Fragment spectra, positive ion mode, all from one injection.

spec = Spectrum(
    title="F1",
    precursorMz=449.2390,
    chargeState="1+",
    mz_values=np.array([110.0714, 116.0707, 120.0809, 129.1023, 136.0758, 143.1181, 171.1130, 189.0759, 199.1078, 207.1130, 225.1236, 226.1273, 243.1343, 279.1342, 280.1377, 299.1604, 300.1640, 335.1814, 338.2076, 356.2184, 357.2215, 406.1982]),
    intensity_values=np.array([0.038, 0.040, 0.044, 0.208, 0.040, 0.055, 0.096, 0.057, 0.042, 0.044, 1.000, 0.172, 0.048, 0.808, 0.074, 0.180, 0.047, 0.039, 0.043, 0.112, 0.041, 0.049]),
    assignment=["", "C5H10NO2+", "", "", "", "C7H15N2O+", "C8H15N2O2+", "C8H13O5+", "C9H15N2O3+", "C11H15N2O2+", "C11H17N2O3+", "", "C11H19N2O4+", "C14H19N2O4+ (loss of C8H14N2O2)", "", "C14H23N2O5+ (loss of C8H10N2O)", "", "", "C17H28N3O4+ (loss of C5H5NO2)", "C17H30N3O5+ (loss of C5H3NO)", "", "C20H28N3O6+ (loss of C2H5N)"]
)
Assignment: Ion formula C22H33N4O6+; adduct and structure open. (p = 0.95). Observed at 2.1 min.

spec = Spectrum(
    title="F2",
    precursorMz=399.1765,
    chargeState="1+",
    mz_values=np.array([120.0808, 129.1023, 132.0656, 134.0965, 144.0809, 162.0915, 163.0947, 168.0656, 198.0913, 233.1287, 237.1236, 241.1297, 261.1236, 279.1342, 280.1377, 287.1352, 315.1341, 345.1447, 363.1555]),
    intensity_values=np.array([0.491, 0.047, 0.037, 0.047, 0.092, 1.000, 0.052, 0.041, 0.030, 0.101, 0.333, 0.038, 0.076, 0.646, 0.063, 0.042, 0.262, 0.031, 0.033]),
    assignment=["", "", "", "C9H12N+", "C10H10N+", "C10H12NO+", "", "C8H10NO3+", "", "C13H17N2O2+ (loss of C5H10O6)", "C12H17N2O3+ (loss of C6H10O5)", "", "C14H17N2O3+ (loss of C4H10O5)", "C14H19N2O4+ (loss of C4H8O4)", "", "", "C17H19N2O4+ (loss of CH8O4)", "", ""]
)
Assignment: Likely formula C18H26N2O8 ([M+H]+, ion C18H27N2O8+). (p = 0.93). Observed at 2.1 min.

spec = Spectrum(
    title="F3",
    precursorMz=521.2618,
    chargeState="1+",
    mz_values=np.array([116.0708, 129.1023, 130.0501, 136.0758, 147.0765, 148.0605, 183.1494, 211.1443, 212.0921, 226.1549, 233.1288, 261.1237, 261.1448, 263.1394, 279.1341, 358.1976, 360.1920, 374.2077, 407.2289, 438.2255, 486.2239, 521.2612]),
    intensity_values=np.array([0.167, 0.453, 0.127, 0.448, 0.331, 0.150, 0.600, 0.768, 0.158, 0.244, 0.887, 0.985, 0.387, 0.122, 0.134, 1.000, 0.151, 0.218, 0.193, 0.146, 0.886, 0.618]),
    assignment=["C5H10NO2+", "", "C5H8NO3+", "", "C5H11N2O3+", "C5H10NO4+", "C10H19N2O+", "C11H19N2O2+", "C10H14NO4+", "C11H20N3O2+", "C13H17N2O2+", "C14H17N2O3+", "C11H21N2O5+", "C14H19N2O3+", "C14H19N2O4+", "C16H28N3O6+ (loss of C9H9NO2)", "C19H26N3O4+ (loss of C6H11NO4)", "C20H28N3O4+ (loss of C5H9NO4)", "C20H31N4O5+ (loss of C5H6O3)", "", "C25H32N3O7+ (loss of H2O + NH3)", "C25H37N4O8+ precursor"]
)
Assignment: Likely formula C25H36N4O8 ([M+H]+, ion C25H37N4O8+). (p = 0.98). Observed at 2.1 min.

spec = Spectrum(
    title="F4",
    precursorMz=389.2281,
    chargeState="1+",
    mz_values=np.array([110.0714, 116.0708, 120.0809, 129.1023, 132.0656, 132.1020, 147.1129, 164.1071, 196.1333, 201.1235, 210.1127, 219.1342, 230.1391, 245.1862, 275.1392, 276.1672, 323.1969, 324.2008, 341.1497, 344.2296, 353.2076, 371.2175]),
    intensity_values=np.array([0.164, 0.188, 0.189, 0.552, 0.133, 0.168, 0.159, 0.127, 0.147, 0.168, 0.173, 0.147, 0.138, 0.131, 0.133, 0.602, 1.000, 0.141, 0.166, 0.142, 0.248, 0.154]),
    assignment=["", "C5H10NO2+", "", "", "C5H10NO3+", "C6H14NO2+", "C6H15N2O2+", "C10H14NO+", "C11H18NO2+ (loss of C7H15NO5)", "C9H17N2O3+ (loss of C9H16O4)", "C11H16NO3+ (loss of C7H17NO4)", "C9H19N2O4+ (loss of C9H14O3)", "C11H20NO4+ (loss of C7H13NO3)", "C12H25N2O3+ (loss of C6H8O4)", "C15H19N2O3+ (loss of C3H14O4)", "", "C17H27N2O4+ (loss of CH6O3)", "", "", "", "C18H29N2O5+ (loss of 2 H2O)", "C18H31N2O6+ (loss of H2O)"]
)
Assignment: Likely formula C18H32N2O7 ([M+H]+, ion C18H33N2O7+). (p = 0.82). Observed at 2.1 min.

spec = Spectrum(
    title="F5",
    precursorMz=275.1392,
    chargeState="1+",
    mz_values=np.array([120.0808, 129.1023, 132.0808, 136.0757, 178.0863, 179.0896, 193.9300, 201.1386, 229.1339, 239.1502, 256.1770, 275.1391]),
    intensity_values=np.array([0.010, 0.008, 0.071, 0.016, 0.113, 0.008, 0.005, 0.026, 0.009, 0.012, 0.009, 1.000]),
    assignment=["", "", "C9H10N+ (loss of C6H9NO3)", "", "C10H12NO2+ (loss of C5H7NO)", "", "", "C13H17N2+ (loss of C2H2O3)", "C14H17N2O+ (loss of CH2O2)", "", "", "C15H19N2O3+ precursor"]
)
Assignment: Likely formula C15H18N2O3 ([M+H]+, ion C15H19N2O3+). (p = 0.88). Observed at 2.1 min.
Possible structures for C15H18N2O3 [M+H]+ (probability): O=C(O)C1Cc2ccccc2CN1C(=O)C1CCCN1 16% | O=C(O)C1c2ccccc2CCN1C(=O)C1CCCN1 5% | O=C(O)C1CCCN1C(=O)C1Cc2ccccc2CN1 3% | none of these 76%

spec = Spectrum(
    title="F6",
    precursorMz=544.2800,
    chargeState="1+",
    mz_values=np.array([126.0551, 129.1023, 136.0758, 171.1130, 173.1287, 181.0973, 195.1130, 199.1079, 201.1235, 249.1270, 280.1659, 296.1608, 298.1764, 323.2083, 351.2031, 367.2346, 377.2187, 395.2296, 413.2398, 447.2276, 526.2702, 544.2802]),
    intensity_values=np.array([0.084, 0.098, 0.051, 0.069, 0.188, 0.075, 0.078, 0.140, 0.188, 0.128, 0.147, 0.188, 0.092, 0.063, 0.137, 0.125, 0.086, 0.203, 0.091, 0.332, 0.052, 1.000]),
    assignment=["C6H8NO2+", "", "", "C8H15N2O2+", "C8H17N2O2+", "C9H13N2O2+", "C10H15N2O2+", "C9H15N2O3+", "C9H17N2O3+", "", "C14H22N3O3+", "C14H22N3O4+", "C14H24N3O4+", "C16H27N4O3+", "C17H27N4O4+ (loss of C7H15NO3S)", "C18H31N4O4+ (loss of C6H11NO3S)", "C19H29N4O4+ (loss of C5H13NO3S)", "C19H31N4O5+ (loss of C5H11NO2S)", "C19H33N4O6+ (loss of C5H9NOS)", "C19H35N4O6S+ (loss of C5H7NO)", "C24H40N5O6S+ (loss of H2O)", "C24H42N5O7S+ precursor"]
)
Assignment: Likely formula C24H41N5O7S ([M+H]+, ion C24H42N5O7S+). (p = 0.99). Observed at 2.2 min.
Possible structures for C24H41N5O7S [M+H]+ (probability): CSCCC(NC(=O)C(NC(=O)C(NC(=O)C1CCCN1C(=O)C1CCCN1)C(C)O)C(C)C)C(=O)O (in silico) 17% | none of these 83%

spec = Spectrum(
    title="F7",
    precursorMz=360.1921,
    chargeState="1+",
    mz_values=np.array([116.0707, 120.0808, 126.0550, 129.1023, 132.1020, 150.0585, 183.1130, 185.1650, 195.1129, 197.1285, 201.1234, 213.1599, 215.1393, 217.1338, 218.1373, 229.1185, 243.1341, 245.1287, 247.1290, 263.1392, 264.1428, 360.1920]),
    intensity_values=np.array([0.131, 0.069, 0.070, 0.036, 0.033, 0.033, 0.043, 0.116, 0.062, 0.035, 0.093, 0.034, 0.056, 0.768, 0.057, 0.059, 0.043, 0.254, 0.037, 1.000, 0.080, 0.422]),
    assignment=["C5H10NO2+", "", "C6H8NO2+", "", "", "", "C9H15N2O2+ (loss of C10H11NO2)", "C10H21N2O+ (loss of C9H5NO3)", "C10H15N2O2+ (loss of C9H11NO2)", "", "C9H17N2O3+ (loss of C10H9NO)", "", "C10H19N2O3+ (loss of C9H7NO)", "C13H17N2O+ (loss of C6H9NO3)", "", "C10H17N2O4+ (loss of C9H9N)", "C11H19N2O4+ (loss of C8H7N)", "C14H17N2O2+ (loss of C5H9NO2)", "", "C14H19N2O3+ (loss of C5H7NO)", "", "C19H26N3O4+ precursor"]
)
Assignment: Ion formula C19H26N3O4+; adduct and structure open. Class: Polypeptides. May be an in-source fragment. (p = 1.00). Observed at 2.2 min.

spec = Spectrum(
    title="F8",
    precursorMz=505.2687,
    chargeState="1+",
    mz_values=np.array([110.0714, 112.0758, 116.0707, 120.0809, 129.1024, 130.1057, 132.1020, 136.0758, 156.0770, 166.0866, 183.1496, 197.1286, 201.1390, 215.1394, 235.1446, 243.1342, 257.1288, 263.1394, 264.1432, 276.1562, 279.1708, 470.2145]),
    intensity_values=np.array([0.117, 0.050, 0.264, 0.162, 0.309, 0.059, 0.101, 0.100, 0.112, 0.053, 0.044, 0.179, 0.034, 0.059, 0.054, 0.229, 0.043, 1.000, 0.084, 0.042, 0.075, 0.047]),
    assignment=["C5H8N3+", "C6H10NO+", "C5H10NO2+", "", "", "", "C6H14NO2+", "", "C6H10N3O2+", "C9H12NO2+", "C10H19N2O+", "C10H17N2O2+", "", "C10H19N2O3+", "C13H19N2O2+", "C11H19N2O4+", "C15H17N2O2+", "C14H19N2O3+", "", "C11H22N3O5+", "C15H23N2O3+", ""]
)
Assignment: Likely formula C25H36N4O7 ([M+H]+, ion C25H37N4O7+). (p = 0.91). Observed at 2.2 min.

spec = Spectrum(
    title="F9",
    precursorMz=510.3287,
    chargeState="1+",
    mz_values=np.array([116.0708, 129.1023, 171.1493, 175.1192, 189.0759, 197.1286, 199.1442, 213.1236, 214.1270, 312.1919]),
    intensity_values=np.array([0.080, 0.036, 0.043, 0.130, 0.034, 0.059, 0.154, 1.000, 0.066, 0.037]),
    assignment=["C5H10NO2+", "", "C9H19N2O+", "C6H15N4O2+", "", "C10H17N2O2+", "C10H19N2O2+", "C10H17N2O3+", "", ""]
)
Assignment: Likely formula C25H43N5O6 ([M+H]+, ion C25H44N5O6+). (p = 0.96). Observed at 2.2 min.
Possible structures for C25H43N5O6 [M+H]+ (probability): CC(C)C(N)C(=O)NC(C(=O)NC(C(=O)N1CCCC1C(=O)N1CCCC1C(=O)O)C(C)C)C(C)C 49% | CC(C)C(N)C(=O)NC(C(=O)N1CCCC1C(=O)NC(C(=O)N1CCCC1C(=O)O)C(C)C)C(C)C 3% | none of these 48%

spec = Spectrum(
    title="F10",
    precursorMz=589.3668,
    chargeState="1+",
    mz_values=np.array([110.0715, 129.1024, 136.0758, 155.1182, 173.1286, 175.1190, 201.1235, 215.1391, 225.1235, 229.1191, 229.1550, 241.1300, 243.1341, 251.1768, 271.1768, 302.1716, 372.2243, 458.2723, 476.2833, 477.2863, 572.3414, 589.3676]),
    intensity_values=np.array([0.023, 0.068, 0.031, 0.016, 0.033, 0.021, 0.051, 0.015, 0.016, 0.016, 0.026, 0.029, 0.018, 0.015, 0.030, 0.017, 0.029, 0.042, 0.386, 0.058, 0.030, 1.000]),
    assignment=["C5H8N3+", "", "", "C8H15N2O+", "C8H17N2O2+", "C6H15N4O2+", "C9H17N2O3+", "", "C11H17N2O3+", "", "C11H21N2O3+", "C10H17N4O3+", "C11H19N2O4+", "", "C12H23N4O3+", "", "C16H30N5O5+", "C19H36N7O6+ (loss of C6H13NO2)", "C19H38N7O7+ (loss of C6H11NO)", "", "C25H46N7O8+ (loss of NH3)", "C25H49N8O8+ precursor"]
)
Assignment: Likely formula C25H48N8O8 ([M+H]+, ion C25H49N8O8+). (p = 0.95). Observed at 2.2 min.

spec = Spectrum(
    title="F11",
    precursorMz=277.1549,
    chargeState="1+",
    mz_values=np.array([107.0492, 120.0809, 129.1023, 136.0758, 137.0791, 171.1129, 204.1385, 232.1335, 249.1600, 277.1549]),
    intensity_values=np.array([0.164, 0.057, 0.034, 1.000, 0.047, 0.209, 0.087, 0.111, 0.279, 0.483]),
    assignment=["C7H7O+ (loss of C8H14N2O2)", "", "", "", "", "C8H15N2O2+ (loss of C7H6O)", "C13H18NO+ (loss of C2H3NO2)", "C14H18NO2+ (loss of CH3NO)", "C14H21N2O2+ (loss of CO)", "C15H21N2O3+ precursor"]
)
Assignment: Ion formula C15H21N2O3+; adduct and structure open. (p = 1.00). Observed at 2.2 min.

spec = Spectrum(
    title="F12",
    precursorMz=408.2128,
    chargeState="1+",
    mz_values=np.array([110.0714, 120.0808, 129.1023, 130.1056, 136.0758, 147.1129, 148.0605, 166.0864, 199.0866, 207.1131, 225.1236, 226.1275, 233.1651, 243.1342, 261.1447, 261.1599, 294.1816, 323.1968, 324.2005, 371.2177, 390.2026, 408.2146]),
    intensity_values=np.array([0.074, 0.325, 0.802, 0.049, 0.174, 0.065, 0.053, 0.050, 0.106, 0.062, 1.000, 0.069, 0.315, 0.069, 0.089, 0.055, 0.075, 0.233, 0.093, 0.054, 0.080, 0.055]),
    assignment=["C5H8N3+", "", "", "", "", "C6H15N2O2+", "C5H10NO4+", "C9H12NO2+", "C12H11N2O+", "C11H15N2O2+", "C11H17N2O3+ (loss of C9H13NO3)", "", "C14H21N2O+ (loss of C6H9NO5)", "C11H19N2O4+ (loss of C9H11NO2)", "C11H21N2O5+ (loss of C9H9NO)", "C15H21N2O2+ (loss of C5H9NO4)", "C15H24N3O3+ (loss of C5H6O3)", "C17H27N2O4+ (loss of C3H3NO2)", "", "", "C20H28N3O5+ (loss of H2O)", "C20H30N3O6+ precursor"]
)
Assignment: Likely formula C20H29N3O6 ([M+H]+, ion C20H30N3O6+). (p = 0.98). Observed at 2.3 min.

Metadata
Instrument: Q Exactive
Preparation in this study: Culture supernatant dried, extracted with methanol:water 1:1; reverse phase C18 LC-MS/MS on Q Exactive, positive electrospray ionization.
Sample: extract: methanol-water (1:1); method: C18 reverse phase, positive mode, Q Exactive; run type: medium control
Data set: Populus trees 153 microbial isolates
Tags: Populus tree, Plant-microbiome
